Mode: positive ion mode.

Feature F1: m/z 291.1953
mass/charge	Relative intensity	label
67.0548	184	C5H7+
69.0706	161	C5H9+
79.0548	187	C6H7+
81.0704	288	C6H9+
91.0546	172	C7H7+
93.0703	321	C7H9+
95.0496	143	C6H7O+
95.0860	315	C7H11+
105.0702	223	C8H9+
107.0495	150	C7H7O+
107.0859	300	C8H11+
109.0651	195	C7H9O+
109.1012	150	C8H13+
111.0808	489	C7H11O+
119.0857	301	C9H11+
121.1016	174	C9H13+
123.0806	326	C8H11O+
131.0854	201	C10H11+
133.1011	231	C10H13+
135.0805	324	C9H11O+
135.1170	144	C10H15+
143.0858	172	C11H11+
145.1011	306	C11H13+
147.1172	208	C11H15+
149.0964	183	C10H13O+
151.0754	999	C9H11O2+
157.1010	201	C12H13+
159.1168	146	C12H15+
161.0960	148	C11H13O+
171.1169	219	C13H15+
175.1118	196	C12H15O+
189.1273	465	C13H17O+
207.1379	675	C13H19O2+
245.1891	178
273.1848	339	C18H25O2+
291.1953	468	C18H27O3+ precursor
Interpretation: Ion formula C18H27O3+; adduct and structure open. Confidence 0.99. Retention 538 s.

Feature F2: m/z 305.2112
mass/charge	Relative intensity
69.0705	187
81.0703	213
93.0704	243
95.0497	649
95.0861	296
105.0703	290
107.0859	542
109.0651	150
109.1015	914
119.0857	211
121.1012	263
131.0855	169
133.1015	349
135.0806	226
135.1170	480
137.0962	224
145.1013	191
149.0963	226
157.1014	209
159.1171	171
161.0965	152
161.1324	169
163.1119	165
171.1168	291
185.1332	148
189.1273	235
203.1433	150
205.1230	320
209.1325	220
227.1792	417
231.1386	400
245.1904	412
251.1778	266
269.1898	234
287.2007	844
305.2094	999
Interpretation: Unassigned. Retention 538 s.

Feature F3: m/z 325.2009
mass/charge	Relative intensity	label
55.0185	59	C3H3O+
67.0548	251	C5H7+
69.0705	122	C5H9+
71.0499	68	C4H7O+
79.0546	106	C6H7+
81.0705	999	C6H9+
85.0653	260	C5H9O+
91.0547	106	C7H7+
93.0704	195	C7H9+
95.0494	72	C6H7O+
95.0859	180	C7H11+
97.0653	65	C6H9O+
105.0699	81	C8H9+
107.0858	123	C8H11+
109.0652	739	C7H9O+
109.1012	102	C8H13+
119.0858	88	C9H11+
127.0756	351	C7H11O2+
133.1015	83	C10H13+
137.0597	867	C8H9O2+
137.0957	211	C9H13O+
149.0961	60	C10H13O+
151.1117	116	C10H15O+
153.1276	78	C10H17O+
159.1175	61	C12H15+
163.1116	64	C11H15O+
179.1065	81	C11H15O2+
209.1173	76	C12H17O3+
229.1580	70
243.1740	100
261.1849	129	C17H25O2+
265.1801	60	C16H25O3+
271.1690	73
289.1807	73	C18H25O3+
307.1907	149	C18H27O4+
325.1992	234	C18H29O5+ precursor
Interpretation: Ion formula C18H29O5+; adduct and structure open. Confidence 0.99. Retention 539 s.

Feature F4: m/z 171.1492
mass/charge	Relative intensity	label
53.0661	12
55.0184	16
55.0550	177	C4H7+
57.0706	15
67.0546	15
69.0705	28
72.0450	800	C3H6NO+
79.0551	21
81.0704	23
83.0861	297	C6H11+
89.0714	999	C3H9N2O+
97.1015	56	C7H13+
107.0857	24
115.9587	15
125.0954	19
129.0703	26
143.0854	88
148.9775	46
156.0936	122
171.1493	823	C9H19N2O+ precursor
Interpretation: Likely formula C9H18N2O ([M+H]+, ion C9H19N2O+). Confidence 0.91. Retention 540 s.
Ranked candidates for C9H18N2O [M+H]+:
3-Cyclohexyl-1,1-dimethylurea, CN(C)C(=O)NC1CCCCC1, p=0.49
other, p=0.51

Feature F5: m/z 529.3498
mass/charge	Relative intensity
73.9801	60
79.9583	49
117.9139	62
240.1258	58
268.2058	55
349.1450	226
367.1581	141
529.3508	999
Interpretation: No annotation. Retention 540 s.

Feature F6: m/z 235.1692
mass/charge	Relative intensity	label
57.0706	197	C4H9+
69.0704	128	C5H9+
79.0550	51	C6H7+
81.0706	77	C6H9+
91.0545	54	C7H7+
93.0704	160	C7H9+
95.0858	112	C7H11+
105.0700	47	C8H9+
107.0861	140	C8H11+
109.1015	100	C8H13+
119.0857	146	C9H11+
121.1014	89	C9H13+
123.0805	85	C8H11O+
133.1017	88	C10H13+
135.0797	65
147.1167	64	C11H15+
149.0961	91	C10H13O+
163.1114	52	C11H15O+
175.1480	112	C13H19+
177.1270	54	C12H17O+
177.1618	48
179.1067	250	C11H15O2+
217.1587	99	C15H21O+
217.1944	55
235.1690	999	C15H23O2+ precursor
Interpretation: Likely formula C15H22O2 ([M+H]+, ion C15H23O2+). Confidence 0.91. Retention 540 s.
Ranked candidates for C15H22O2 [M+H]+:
3,5-Ditert-butyl-4-hydroxybenzaldehyde, CC(C)(C)c1cc(C=O)cc(C(C)(C)C)c1O, p=0.07
3,7,11-trimethyldodeca-2,4,6,10-tetraenoic acid, CC(C)=CCCC(C)=CC=CC(C)=CC(=O)O, p=0.03
other, p=0.90

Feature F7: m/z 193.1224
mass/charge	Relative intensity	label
55.0550	60	C4H7+
67.0549	229	C5H7+
69.0705	144	C5H9+
71.0499	95	C4H7O+
79.0547	319	C6H7+
81.0341	76	C5H5O+
81.0704	290	C6H9+
83.0498	71	C5H7O+
83.0859	56	C6H11+
91.0547	570	C7H7+
93.0702	687	C7H9+
95.0499	110	C6H7O+
95.0862	195	C7H11+
97.0648	58	C6H9O+
105.0464	64
105.0704	286	C8H9+
107.0858	160	C8H11+
109.0650	128	C7H9O+
109.1016	142	C8H13+
119.0862	311	C9H11+
121.1014	209	C9H13+
123.0807	99	C8H11O+
123.1171	84	C9H15+
129.0700	149	C10H9+
131.0861	215	C10H11+
133.1013	999	C10H13+
135.1167	291	C10H15+
137.0965	112	C9H13O+
147.1169	297	C11H15+
149.0964	57	C10H13O+
157.1017	173	C12H13+
175.1127	249	C12H15O+
175.1487	236
193.1222	359	C12H17O2+ precursor
Interpretation: Ion formula C12H17O2+; adduct and structure open. Confidence 1.00. Retention 541 s.

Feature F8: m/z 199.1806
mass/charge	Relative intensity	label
55.0550	40	C4H7+
57.0707	22
69.0704	32
72.0450	81	C3H6NO+
74.0970	999	C4H12N+
80.9576	16
83.0859	83	C6H11+
91.0742	15
100.0761	334	C5H10NO+
103.0123	16
117.1028	16
128.9510	16
143.0858	29
156.0927	32
157.1010	77
171.1171	49
184.0884	18
194.9443	18
199.1806	238	C11H23N2O+ precursor
Interpretation: Likely formula C11H22N2O ([M+H]+, ion C11H23N2O+). Likely class: Organic carbonic acids and derivatives. Confidence 0.95. Retention 541 s.
Ranked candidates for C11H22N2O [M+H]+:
3-cyclohexyl-1,1-diethylurea, CCN(CC)C(=O)NC1CCCCC1, p=0.20
other, p=0.80

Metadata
Source: Synechococcus sp. PCC 7502
MS platform: Q Exactive HF
Material: culture supernatant
Setting: shaking flask culture
Extract: solid phase extraction
Data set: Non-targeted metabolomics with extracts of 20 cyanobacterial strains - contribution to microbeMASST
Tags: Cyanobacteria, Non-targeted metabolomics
